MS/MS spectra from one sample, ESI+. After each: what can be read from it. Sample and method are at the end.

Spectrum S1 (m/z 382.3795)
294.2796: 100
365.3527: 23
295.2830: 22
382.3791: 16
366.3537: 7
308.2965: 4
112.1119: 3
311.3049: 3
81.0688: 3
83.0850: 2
Ion C23H48N3O+, likely [M+H]+ of C23H47N3O; structure open. Class: Carboximidic acids and derivatives. (p = 0.96). Elutes at 5.5 min.
Assigned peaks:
294.2796 C19H36NO+ (C4H12N2 lost)
365.3527 C23H45N2O+ (NH3 lost)
382.3791 precursor

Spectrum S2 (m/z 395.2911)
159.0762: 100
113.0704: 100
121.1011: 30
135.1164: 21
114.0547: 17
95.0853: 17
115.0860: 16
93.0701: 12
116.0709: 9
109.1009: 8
The ion is C22H39N2O4+. Another ion of the same compound would help confirm this. (p = 0.93). Elutes at 7.0 min.
Assigned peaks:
93.0701 C7H9+
95.0853 C7H11+
109.1009 C8H13+
113.0704 C5H9N2O+
114.0547 C5H8NO2+
115.0860 C5H11N2O+
116.0709 C5H10NO2+
121.1011 C9H13+
135.1164 C10H15+
159.0762 C6H11N2O3+

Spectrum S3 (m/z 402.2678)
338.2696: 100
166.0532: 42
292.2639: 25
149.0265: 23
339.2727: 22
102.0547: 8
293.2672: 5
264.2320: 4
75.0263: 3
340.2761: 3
The ion is C21H40NO4S+. Class: Carboxylic acids and derivatives. (p = 1.00). Elutes at 7.1 min.
Assigned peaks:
102.0547 C4H8NO2+
149.0265 C5H9O3S+
166.0532 C5H12NO3S+
292.2639 C19H34NO+
338.2696 C20H36NO3+ (CH4OS lost)

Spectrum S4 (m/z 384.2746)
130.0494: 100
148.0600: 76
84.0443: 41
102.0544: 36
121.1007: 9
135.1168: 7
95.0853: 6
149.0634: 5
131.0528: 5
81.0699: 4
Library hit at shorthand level: FA 16:1 amide of glutamic acid | C21H37NO5 | [M+H]+. Belongs to N-acyl amide. Elutes at 7.3 min.
Assigned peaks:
81.0699 C6H9+
84.0443 C4H6NO+
95.0853 C7H11+
102.0544 C4H8NO2+
121.1007 C9H13+
130.0494 C5H8NO3+
135.1168 C10H15+
148.0600 C5H10NO4+

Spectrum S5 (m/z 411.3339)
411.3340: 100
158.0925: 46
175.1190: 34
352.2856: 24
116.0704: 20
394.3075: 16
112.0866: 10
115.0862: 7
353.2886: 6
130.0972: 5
The ion is C22H43N4O3+. Class: Carboxylic acids and derivatives. (p = 1.00). Elutes at 6.2 min.
Assigned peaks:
112.0866 C5H10N3+
115.0862 C5H11N2O+
116.0704 C5H10NO2+
130.0972 C5H12N3O+
158.0925 C6H12N3O2+
175.1190 C6H15N4O2+
411.3340 precursor

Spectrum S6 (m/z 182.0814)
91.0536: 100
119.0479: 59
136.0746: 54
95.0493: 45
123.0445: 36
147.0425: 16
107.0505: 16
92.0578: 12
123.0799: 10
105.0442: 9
Tyrosine, C9H11NO3, [M+H]+, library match (level 2). SMILES NC(Cc1ccc(O)cc1)C(=O)O. Class: Carboxylic acids and derivatives. Elutes at 0.5 min.
Assigned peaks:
91.0536 C7H7+ benzyl/tropylium
95.0493 C6H7O+ (piece *c1ccc(O)cc1)
123.0445 C7H7O2+ (C2H5NO lost)
136.0746 C8H10NO+ tyrosine immonium

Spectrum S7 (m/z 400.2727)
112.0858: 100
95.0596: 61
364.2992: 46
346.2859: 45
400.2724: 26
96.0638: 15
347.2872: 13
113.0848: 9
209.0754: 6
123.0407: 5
Unassigned. Elutes at 5.5 min.

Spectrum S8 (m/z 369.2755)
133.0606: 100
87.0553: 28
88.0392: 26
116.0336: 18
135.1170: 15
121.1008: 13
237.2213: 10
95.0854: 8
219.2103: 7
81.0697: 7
Ion C20H37N2O4+, likely [M+H]+ of C20H36N2O4; structure open. Class: Carboxylic acids and derivatives. (p = 0.96). Elutes at 7.1 min.
Assigned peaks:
81.0697 C6H9+
87.0553 C3H7N2O+
88.0392 C3H6NO2+
95.0854 C7H11+
116.0336 C4H6NO3+
121.1008 C9H13+
133.0606 C4H9N2O3+
135.1170 C10H15+
219.2103 C16H27+
237.2213 C16H29O+

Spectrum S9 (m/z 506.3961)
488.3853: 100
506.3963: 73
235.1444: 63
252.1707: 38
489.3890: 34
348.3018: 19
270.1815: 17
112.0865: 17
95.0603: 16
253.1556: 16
The ion is C29H52N3O4+. (p = 0.91). Elutes at 6.2 min.
Assigned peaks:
95.0603 C5H7N2+
112.0865 C5H10N3+
235.1444 C13H19N2O2+
252.1707 C13H22N3O2+
270.1815 C13H24N3O3+
348.3018 C23H40O2+•
488.3853 C29H50N3O3+ (H2O lost)
506.3963 precursor

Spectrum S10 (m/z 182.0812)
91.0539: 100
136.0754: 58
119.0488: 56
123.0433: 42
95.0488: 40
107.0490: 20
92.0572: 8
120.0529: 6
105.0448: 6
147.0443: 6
Putatively Tyrosine (C9H11NO3, [M+H]+): NC(Cc1ccc(O)cc1)C(=O)O. Belongs to Carboxylic acids and derivatives. Elutes at 0.5 min.
Assigned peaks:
91.0539 C7H7+ benzyl/tropylium
95.0488 C6H7O+ (piece *c1ccc(O)cc1)
107.0490 C7H7O+ hydroxybenzyl
119.0488 C8H7O+ (CH5NO2 lost)
123.0433 C7H7O2+ (C2H5NO lost)
136.0754 C8H10NO+ tyrosine immonium
147.0443 C9H7O2+ (H2O + NH3 lost)

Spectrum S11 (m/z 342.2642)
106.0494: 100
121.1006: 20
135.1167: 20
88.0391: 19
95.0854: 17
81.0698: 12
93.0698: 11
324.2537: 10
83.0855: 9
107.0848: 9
The ion is C19H36NO4+. Class: Carboxylic acids and derivatives. (p = 1.00). Elutes at 7.3 min.
Assigned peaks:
81.0698 C6H9+
83.0855 C6H11+
88.0391 C3H6NO2+
93.0698 C7H9+
95.0854 C7H11+
106.0494 C3H8NO3+
107.0848 C8H11+
121.1006 C9H13+
135.1167 C10H15+
324.2537 C19H34NO3+ (H2O lost)

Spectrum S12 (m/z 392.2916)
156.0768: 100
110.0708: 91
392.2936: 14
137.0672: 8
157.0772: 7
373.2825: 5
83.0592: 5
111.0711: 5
The ion is C22H38N3O3+. Class: Carboxylic acids and derivatives. (p = 1.00). Elutes at 6.1 min.
Assigned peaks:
110.0708 C5H8N3+
156.0768 C6H10N3O2+
392.2936 precursor

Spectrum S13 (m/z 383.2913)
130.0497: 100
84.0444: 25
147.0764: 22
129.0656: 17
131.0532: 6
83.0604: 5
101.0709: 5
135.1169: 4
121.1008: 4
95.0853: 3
FA 16:1 amide of glutamine, C21H38N2O4, [M+H]+ (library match). (N-acyl amide). Elutes at 7.1 min.
Assigned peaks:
83.0604 C4H7N2+
84.0444 C4H6NO+
95.0853 C7H11+
101.0709 C4H9N2O+
121.1008 C9H13+
129.0656 C5H9N2O2+
130.0497 C5H8NO3+
135.1169 C10H15+
147.0764 C5H11N2O3+

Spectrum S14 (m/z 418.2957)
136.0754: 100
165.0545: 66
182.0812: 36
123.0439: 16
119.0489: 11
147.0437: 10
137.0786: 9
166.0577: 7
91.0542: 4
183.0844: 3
Ion C25H40NO4+, likely [M+H]+ of C25H39NO4; structure open. Class: Carboxylic acids and derivatives. (p = 0.97). Elutes at 7.7 min.
Assigned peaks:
91.0542 C7H7+
119.0489 C8H7O+
123.0439 C7H7O2+
136.0754 C8H10NO+
147.0437 C9H7O2+
165.0545 C9H9O3+
182.0812 C9H12NO3+

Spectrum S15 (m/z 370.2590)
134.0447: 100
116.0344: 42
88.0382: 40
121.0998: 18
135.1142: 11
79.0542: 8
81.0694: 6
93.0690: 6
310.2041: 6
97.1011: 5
Ion C20H36NO5+, likely [M+H]+ of C20H35NO5; structure open. Class: Carboxylic acids and derivatives. (p = 0.97). Elutes at 7.3 min.
Assigned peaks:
79.0542 C6H7+
81.0694 C6H9+
88.0382 C3H6NO2+
93.0690 C7H9+
97.1011 C7H13+
116.0344 C4H6NO3+
134.0447 C4H8NO4+

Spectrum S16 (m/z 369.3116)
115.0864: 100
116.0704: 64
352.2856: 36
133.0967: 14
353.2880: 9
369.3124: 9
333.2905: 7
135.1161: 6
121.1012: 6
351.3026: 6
Ion C21H41N2O3+, likely [M+H]+ of C21H40N2O3; structure open. Class: Carboxylic acids and derivatives. (p = 0.97). Elutes at 6.1 min.
Assigned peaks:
115.0864 C5H11N2O+
116.0704 C5H10NO2+
121.1012 C9H13+
133.0967 C5H13N2O2+
135.1161 C10H15+
333.2905 C21H37N2O+ (2 H2O lost)
369.3124 precursor

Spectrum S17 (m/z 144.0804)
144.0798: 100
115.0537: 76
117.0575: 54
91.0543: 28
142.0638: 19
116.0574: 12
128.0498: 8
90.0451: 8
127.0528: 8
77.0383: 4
The ion is C10H10N+. Class: Indoles and derivatives. (p = 1.00). Elutes at 2.2 min.
Assigned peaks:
77.0383 C6H5+ (C4H5N lost)
91.0543 C7H7+ (C3H3N lost)
115.0537 C9H7+ (CH3N lost)
117.0575 C8H7N+•
128.0498 C9H6N+ (CH4 lost)
144.0798 precursor

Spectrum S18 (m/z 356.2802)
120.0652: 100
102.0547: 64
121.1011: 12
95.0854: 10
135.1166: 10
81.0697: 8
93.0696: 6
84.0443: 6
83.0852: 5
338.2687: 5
The ion is C20H38NO4+. Class: Carboxylic acids and derivatives. (p = 1.00). Elutes at 7.5 min.
Assigned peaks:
81.0697 C6H9+
83.0852 C6H11+
84.0443 C4H6NO+
93.0696 C7H9+
95.0854 C7H11+
102.0547 C4H8NO2+
120.0652 C4H10NO3+
121.1011 C9H13+
135.1166 C10H15+
338.2687 C20H36NO3+ (H2O lost)

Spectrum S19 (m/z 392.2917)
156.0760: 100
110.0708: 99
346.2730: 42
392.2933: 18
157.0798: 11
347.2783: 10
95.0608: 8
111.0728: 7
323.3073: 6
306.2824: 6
Ion C22H38N3O3+, likely [M+H]+ of C22H37N3O3; structure open. Class: Carboxylic acids and derivatives. (p = 0.96). Elutes at 6.4 min.
Assigned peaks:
95.0608 C5H7N2+
110.0708 C5H8N3+
156.0760 C6H10N3O2+
392.2933 precursor

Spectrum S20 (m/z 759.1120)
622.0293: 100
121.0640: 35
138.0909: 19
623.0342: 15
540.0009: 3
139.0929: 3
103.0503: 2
No confident match or formula. Elutes at 0.7 min.

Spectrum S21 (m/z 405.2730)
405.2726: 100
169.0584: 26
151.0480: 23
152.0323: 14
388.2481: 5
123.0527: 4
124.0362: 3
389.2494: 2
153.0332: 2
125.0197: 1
The ion is C21H38N2NaO4+. Class: Carboxylic acids and derivatives. (p = 0.99). Elutes at 7.1 min.
Assigned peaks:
123.0527 C4H8N2NaO+
124.0362 C4H7NNaO2+
125.0197 C4H6NaO3+
151.0480 C5H8N2NaO2+
152.0323 C5H7NNaO3+
169.0584 C5H10N2NaO3+
405.2726 precursor

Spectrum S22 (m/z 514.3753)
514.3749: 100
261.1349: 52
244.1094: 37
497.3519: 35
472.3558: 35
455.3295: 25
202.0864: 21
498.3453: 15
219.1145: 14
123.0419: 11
No annotation. Elutes at 6.6 min.

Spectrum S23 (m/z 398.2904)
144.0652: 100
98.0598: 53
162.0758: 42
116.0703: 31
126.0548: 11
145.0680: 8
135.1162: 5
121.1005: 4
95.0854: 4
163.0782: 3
The ion is C22H40NO5+. Class: Fatty Acyls. (p = 1.00). Elutes at 7.4 min.
Assigned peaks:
98.0598 C5H8NO+
116.0703 C5H10NO2+
121.1005 C9H13+
126.0548 C6H8NO2+
135.1162 C10H15+
144.0652 C6H10NO3+
162.0758 C6H12NO4+

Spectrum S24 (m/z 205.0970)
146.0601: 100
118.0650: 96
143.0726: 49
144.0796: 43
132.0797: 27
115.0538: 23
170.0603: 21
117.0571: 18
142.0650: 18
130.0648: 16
Tryptophan, C11H12N2O2, [M+H]+, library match (level 2). SMILES NC(Cc1c[nH]c2ccccc12)C(=O)O. Belongs to Organoheterocyclic compounds > Indoles and derivatives. Elutes at 1.7 min.
Assigned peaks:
115.0538 C9H7+ (C2H6N2O2 lost)
117.0571 C8H7N+•
118.0650 C8H8N+ (piece *c1c[nH]c2ccccc12)
130.0648 C9H8N+ indolylmethyl (quinolinium)
132.0797 C9H10N+ (piece *Cc1c[nH]c2ccccc12)
142.0650 C10H8N+ (CH5NO2 lost)
143.0726 C10H9N+•
144.0796 C10H10N+ (CH3NO2 lost)
146.0601 C9H8NO+ (C2H5NO lost)
170.0603 C11H8NO+ (H2O + NH3 lost)

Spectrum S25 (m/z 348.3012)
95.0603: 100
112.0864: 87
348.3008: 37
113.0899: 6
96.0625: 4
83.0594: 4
The ion is C21H38N3O+. Class: Fatty Acyls. (p = 1.00). Elutes at 6.3 min.
Assigned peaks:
95.0603 C5H7N2+
112.0864 C5H10N3+
348.3008 precursor

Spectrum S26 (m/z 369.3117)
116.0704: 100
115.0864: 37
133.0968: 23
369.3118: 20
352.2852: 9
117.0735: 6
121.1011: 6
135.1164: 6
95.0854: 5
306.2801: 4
Ion C21H41N2O3+, likely [M+H]+ of C21H40N2O3; structure open. Class: Carboxylic acids and derivatives. (p = 0.97). Elutes at 6.3 min.
Assigned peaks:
95.0854 C7H11+
115.0864 C5H11N2O+
116.0704 C5H10NO2+
121.1011 C9H13+
133.0968 C5H13N2O2+
135.1164 C10H15+
352.2852 C21H38NO3+ (NH3 lost)
369.3118 precursor

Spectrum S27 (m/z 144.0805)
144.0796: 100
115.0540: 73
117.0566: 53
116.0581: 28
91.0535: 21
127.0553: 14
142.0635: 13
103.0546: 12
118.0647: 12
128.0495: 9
The ion is C10H10N+. Class: Indoles and derivatives. (p = 1.00). Elutes at 2.1 min.
Assigned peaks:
91.0535 C7H7+ (C3H3N lost)
103.0546 C8H7+ (C2H3N lost)
115.0540 C9H7+ (CH3N lost)
117.0566 C8H7N+•
118.0647 C8H8N+ (C2H2 lost)
128.0495 C9H6N+ (CH4 lost)
144.0796 precursor

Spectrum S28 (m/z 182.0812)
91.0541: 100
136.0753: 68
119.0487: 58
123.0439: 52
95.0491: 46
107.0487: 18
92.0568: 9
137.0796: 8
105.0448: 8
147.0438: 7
[M+H]+, C9H11NO3, NC(Cc1ccc(O)cc1)C(=O)O, Tyrosine [level 2]. Belongs to Carboxylic acids and derivatives. Elutes at 0.6 min.
Assigned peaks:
91.0541 C7H7+ benzyl/tropylium
95.0491 C6H7O+ (piece *c1ccc(O)cc1)
107.0487 C7H7O+ hydroxybenzyl
119.0487 C8H7O+ (CH5NO2 lost)
123.0439 C7H7O2+ (C2H5NO lost)
136.0753 C8H10NO+ tyrosine immonium
147.0438 C9H7O2+ (H2O + NH3 lost)

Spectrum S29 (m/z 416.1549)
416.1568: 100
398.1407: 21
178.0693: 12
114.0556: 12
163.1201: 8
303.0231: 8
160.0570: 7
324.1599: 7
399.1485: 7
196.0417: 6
Not annotated. Elutes at 7.2 min.

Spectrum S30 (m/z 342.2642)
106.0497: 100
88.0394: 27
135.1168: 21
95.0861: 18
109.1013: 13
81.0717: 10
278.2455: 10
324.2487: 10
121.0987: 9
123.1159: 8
The ion is C19H36NO4+. Class: Carboxylic acids and derivatives. (p = 1.00). Elutes at 7.3 min.
Assigned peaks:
88.0394 C3H6NO2+
95.0861 C7H11+
106.0497 C3H8NO3+
109.1013 C8H13+
123.1159 C9H15+
135.1168 C10H15+

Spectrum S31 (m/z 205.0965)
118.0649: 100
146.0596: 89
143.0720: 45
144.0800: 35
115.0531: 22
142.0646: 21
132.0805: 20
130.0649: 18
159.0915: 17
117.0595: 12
Tryptophan, C11H12N2O2, [M+H]+, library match (level 2). SMILES NC(Cc1c[nH]c2ccccc12)C(=O)O. Class: Organoheterocyclic compounds > Indoles and derivatives. Elutes at 1.6 min.
Assigned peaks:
115.0531 C9H7+ (C2H6N2O2 lost)
118.0649 C8H8N+ (piece *c1c[nH]c2ccccc12)
130.0649 C9H8N+ indolylmethyl (quinolinium)
132.0805 C9H10N+ (piece *Cc1c[nH]c2ccccc12)
142.0646 C10H8N+ (CH5NO2 lost)
143.0720 C10H9N+•
144.0800 C10H10N+ (CH3NO2 lost)
146.0596 C9H8NO+ (C2H5NO lost)
159.0915 C10H11N2+ tryptophan immonium

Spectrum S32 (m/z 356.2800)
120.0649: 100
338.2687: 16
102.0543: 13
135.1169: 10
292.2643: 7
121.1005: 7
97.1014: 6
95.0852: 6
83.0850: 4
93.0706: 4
The ion is C20H38NO4+. Class: Carboxylic acids and derivatives. (p = 1.00). Elutes at 7.3 min.
Assigned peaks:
83.0850 C6H11+
93.0706 C7H9+
95.0852 C7H11+
97.1014 C7H13+
102.0543 C4H8NO2+
120.0649 C4H10NO3+
121.1005 C9H13+
135.1169 C10H15+
338.2687 C20H36NO3+ (H2O lost)

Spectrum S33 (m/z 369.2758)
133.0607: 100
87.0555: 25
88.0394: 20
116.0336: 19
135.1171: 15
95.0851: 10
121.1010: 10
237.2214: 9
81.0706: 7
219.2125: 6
Ion C20H37N2O4+, likely [M+H]+ of C20H36N2O4; structure open. Class: Carboxylic acids and derivatives. (p = 0.95). Elutes at 7.1 min.
Assigned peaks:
81.0706 C6H9+
87.0555 C3H7N2O+
88.0394 C3H6NO2+
95.0851 C7H11+
116.0336 C4H6NO3+
121.1010 C9H13+
133.0607 C4H9N2O3+
135.1171 C10H15+
237.2214 C16H29O+

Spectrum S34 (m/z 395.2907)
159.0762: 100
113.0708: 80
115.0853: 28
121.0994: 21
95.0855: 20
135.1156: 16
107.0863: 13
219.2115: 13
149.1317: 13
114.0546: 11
The ion is C22H39N2O4+. Another ion of the same compound would help confirm this. (p = 0.94). Elutes at 7.0 min.
Assigned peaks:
95.0855 C7H11+
107.0863 C8H11+
113.0708 C5H9N2O+
114.0546 C5H8NO2+
135.1156 C10H15+
149.1317 C11H17+
159.0762 C6H11N2O3+

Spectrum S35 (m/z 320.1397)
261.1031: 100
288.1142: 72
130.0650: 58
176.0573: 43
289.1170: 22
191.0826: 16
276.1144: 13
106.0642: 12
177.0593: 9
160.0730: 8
Unknown. Elutes at 4.0 min.

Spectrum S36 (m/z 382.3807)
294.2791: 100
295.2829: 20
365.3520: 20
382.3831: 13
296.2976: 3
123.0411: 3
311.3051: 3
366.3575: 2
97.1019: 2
Ion C23H48N3O+, likely [M+H]+ of C23H47N3O; structure open. Class: Carboximidic acids and derivatives. (p = 0.97). Elutes at 5.5 min.
Assigned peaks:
294.2791 C19H36NO+ (C4H12N2 lost)
365.3520 C23H45N2O+ (NH3 lost)

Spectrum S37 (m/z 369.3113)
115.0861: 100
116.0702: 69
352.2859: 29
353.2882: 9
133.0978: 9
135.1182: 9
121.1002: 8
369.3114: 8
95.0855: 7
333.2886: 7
Ion C21H41N2O3+, likely [M+H]+ of C21H40N2O3; structure open. Class: Carboxylic acids and derivatives. (p = 0.96). Elutes at 6.1 min.
Assigned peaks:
95.0855 C7H11+
115.0861 C5H11N2O+
116.0702 C5H10NO2+
121.1002 C9H13+
133.0978 C5H13N2O2+
333.2886 C21H37N2O+ (2 H2O lost)
369.3114 precursor

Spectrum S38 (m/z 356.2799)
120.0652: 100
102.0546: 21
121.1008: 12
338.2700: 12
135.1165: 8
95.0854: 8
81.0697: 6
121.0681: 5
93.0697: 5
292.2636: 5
The ion is C20H38NO4+. Class: Carboxylic acids and derivatives. (p = 1.00). Elutes at 7.3 min.
Assigned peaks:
81.0697 C6H9+
93.0697 C7H9+
95.0854 C7H11+
102.0546 C4H8NO2+
120.0652 C4H10NO3+
121.1008 C9H13+
135.1165 C10H15+
292.2636 C19H34NO+ (CH2O2 + H2O lost)

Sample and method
Instrument: maXis
Study design: Crude synthetic mixtures of N-acyl amides, made with fatty acids of different chain lengths and unsaturation, were analysed by LC-MS/MS. The spectra serve as reference standards for reverse metabolomics searches of public datasets. There is no biological comparison.
Preparation in this study: Fatty acids chemically coupled to amines; crude mixtures analysed by LC-MS/MS on a Bruker maXis Q-ToF in positive mode, Kinetex polar C18 column, water/acetonitrile with 0.1% formic acid gradient.
Sample: material: synthetic N-acyl amide mixture from C16:1 fatty acid; run type: standard; method: LC-MS/MS positive mode, maXis Q-ToF
Study: Synthetic mixtures of acyl amides
Repository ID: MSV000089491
